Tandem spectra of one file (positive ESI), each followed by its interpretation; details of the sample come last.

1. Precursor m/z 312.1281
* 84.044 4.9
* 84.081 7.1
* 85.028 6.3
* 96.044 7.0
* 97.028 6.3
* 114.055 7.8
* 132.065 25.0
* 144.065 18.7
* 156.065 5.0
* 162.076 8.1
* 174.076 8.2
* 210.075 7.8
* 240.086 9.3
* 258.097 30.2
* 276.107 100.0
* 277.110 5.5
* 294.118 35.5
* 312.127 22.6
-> Assigned ions: 294.118 C11H20NO8+, 276.107 C11H18NO7+. C11H22NO9+; most likely C11H21NO9 as [M+H]+. No structure assigned. Estimated probability 0.99. RT = 17 s

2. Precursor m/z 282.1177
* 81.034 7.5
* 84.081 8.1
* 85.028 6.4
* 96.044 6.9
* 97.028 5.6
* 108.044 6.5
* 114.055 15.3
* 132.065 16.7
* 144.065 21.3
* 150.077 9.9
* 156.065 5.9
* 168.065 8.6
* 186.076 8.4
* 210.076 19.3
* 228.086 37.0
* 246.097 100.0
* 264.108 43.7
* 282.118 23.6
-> Main product ions: 264.108 C10H18NO7+, 246.097 C10H16NO6+, 228.086 C10H14NO5+, 210.076 C10H12NO4+, 144.065 C6H10NO3+, 132.065 C5H10NO3+. C10H20NO8+; most likely C10H19NO8 as [M+H]+. No structure assigned. Estimated probability 0.98. RT = 18 s

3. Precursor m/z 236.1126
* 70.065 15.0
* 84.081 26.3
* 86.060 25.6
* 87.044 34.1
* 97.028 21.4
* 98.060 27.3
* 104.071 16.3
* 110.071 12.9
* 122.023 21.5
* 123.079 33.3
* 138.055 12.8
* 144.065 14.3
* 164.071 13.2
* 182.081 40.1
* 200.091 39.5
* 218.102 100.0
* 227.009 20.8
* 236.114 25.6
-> Peaks explained: 218.102 C9H16NO5+, 200.091 C9H14NO4+, 182.081 C9H12NO3+. C9H18NO6+; most likely C9H17NO6 as [M+H]+. No structure assigned. Estimated probability 0.94. RT = 20 s.
Chance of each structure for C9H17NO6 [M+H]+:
  7% CCC(=O)NC(C=O)C(O)C(O)C(O)CO
  4% O=C(O)CCCNCC(=O)C(O)C(O)CO (in silico)
  89% not listed

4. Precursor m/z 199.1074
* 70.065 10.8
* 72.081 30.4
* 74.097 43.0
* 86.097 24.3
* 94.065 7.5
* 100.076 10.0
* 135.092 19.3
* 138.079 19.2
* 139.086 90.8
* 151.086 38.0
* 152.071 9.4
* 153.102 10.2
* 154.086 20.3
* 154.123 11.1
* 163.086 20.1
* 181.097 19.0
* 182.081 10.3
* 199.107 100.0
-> Assigned ions: 151.086 C8H11N2O+, 139.086 C7H11N2O+, 74.097 C4H12N+, 72.081 C4H10N+. C9H15N2O3+; most likely C9H14N2O3 as [M+H]+. No structure assigned. Estimated probability 0.83. RT = 35 s

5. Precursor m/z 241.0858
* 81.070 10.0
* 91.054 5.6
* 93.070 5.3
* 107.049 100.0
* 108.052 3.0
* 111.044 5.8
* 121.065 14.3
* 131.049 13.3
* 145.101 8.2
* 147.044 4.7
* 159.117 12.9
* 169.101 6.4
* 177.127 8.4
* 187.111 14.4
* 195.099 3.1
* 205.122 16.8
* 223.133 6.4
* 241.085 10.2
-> Ion formula C15H13O3+; adduct and structure open. Estimated probability 0.99. RT = 177 s

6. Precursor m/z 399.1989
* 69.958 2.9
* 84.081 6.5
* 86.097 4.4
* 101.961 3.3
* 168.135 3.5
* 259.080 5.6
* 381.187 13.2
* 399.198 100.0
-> Assigned ions: 381.187 C22H23F2N4+, 86.097 C5H12N+, 84.081 C5H10N+. Formula C22H24F2N4O ([M+H]+), rings plus double bonds: 12. No structure assigned. RT = 179 s

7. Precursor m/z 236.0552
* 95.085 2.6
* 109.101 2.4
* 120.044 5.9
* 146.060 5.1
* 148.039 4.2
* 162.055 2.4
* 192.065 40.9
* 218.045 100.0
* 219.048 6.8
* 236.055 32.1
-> Main product ions: 218.045 C11H8NO4+, 192.065 C10H10NO3+, 146.060 C9H8NO+, 120.044 C7H6NO+. C11H10NO5+; most likely C11H9NO5 as [M+H]+. No structure assigned. Estimated probability 0.85. RT = 188 s

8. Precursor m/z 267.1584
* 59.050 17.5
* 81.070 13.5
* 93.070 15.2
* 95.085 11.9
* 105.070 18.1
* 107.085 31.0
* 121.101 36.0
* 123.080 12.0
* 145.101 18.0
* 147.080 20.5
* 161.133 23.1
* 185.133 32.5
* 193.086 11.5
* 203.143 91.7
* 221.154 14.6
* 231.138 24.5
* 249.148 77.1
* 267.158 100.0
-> Main product ions: 249.148 C15H21O3+, 203.143 C14H19O+, 185.133 C14H17+, 121.101 C9H13+. Level 3: related to the [M+H]+ ion of parthenolide, C=C1C(=O)OC2C1CCC(C)=CCCC1(C)OC21, with +H2O (+18.0106 Da). (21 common, 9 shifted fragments) Ion formula C15H23O4+. The link is tentative. RT = 206 s

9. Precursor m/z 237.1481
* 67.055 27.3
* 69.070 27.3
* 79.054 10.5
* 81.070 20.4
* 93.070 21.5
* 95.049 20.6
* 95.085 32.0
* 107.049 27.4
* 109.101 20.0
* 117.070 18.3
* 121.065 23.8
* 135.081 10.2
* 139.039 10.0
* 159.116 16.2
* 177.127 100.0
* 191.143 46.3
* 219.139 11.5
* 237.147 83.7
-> Assigned ions: 191.143 C13H19O+, 177.127 C12H17O+, 95.085 C7H11+. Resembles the [M+H-H2O]+ spectrum of 5-(6-Methyl-6-hydroxyheptyl)furan-2(5H)-one (CC(C)(O)CCCCCC1C=CC(=O)O1, m/z 195.1380); the precursor differs by +C2H2O. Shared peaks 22, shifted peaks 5. Ion formula C14H21O3+. The formula is firmer than the structure. RT = 212 s

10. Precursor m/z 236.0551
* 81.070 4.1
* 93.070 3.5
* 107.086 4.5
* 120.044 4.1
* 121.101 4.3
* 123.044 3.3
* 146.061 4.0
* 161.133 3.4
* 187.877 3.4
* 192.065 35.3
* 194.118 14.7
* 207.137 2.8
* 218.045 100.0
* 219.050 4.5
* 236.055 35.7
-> Fragment formulas: 218.045 C11H8NO4+, 192.065 C10H10NO3+, 120.044 C7H6NO+. C11H10NO5+; most likely C11H9NO5 as [M+H]+. No structure assigned. Estimated probability 0.84. RT = 228 s

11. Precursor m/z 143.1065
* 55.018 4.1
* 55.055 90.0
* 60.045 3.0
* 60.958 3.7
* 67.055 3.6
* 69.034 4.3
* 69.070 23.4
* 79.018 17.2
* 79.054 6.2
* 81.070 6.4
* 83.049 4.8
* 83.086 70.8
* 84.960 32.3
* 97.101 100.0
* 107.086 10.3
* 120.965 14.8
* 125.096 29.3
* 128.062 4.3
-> Peaks explained: 97.101 C7H13+, 83.086 C6H11+, 55.055 C4H7+. C8H15O2+; most likely C8H14O2 as [M+H]+. No structure assigned. Estimated probability 0.93. RT = 418 s.
Chance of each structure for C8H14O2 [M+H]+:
  26% CCCC1CCCC(=O)O1
  13% gamma-Octanolactone, CCCCC1CCC(=O)O1
  3% 6,6-dimethyloxepan-2-one, CC1(C)CCCC(=O)OC1
  58% not listed

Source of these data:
Organism or sample type: Mus musculus
Acquired on: Q Exactive
Treatment: MV
Strain: C57BL/6N
Sleep: sleep deprivation
Material: stool
Extract: methanol-water (1:1)
Latitude and longitude as deposited: 42.06 N, 87.67 W
Method: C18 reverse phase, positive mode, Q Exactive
Time: necropsy
Study: ONR Primary - Stool
Accession: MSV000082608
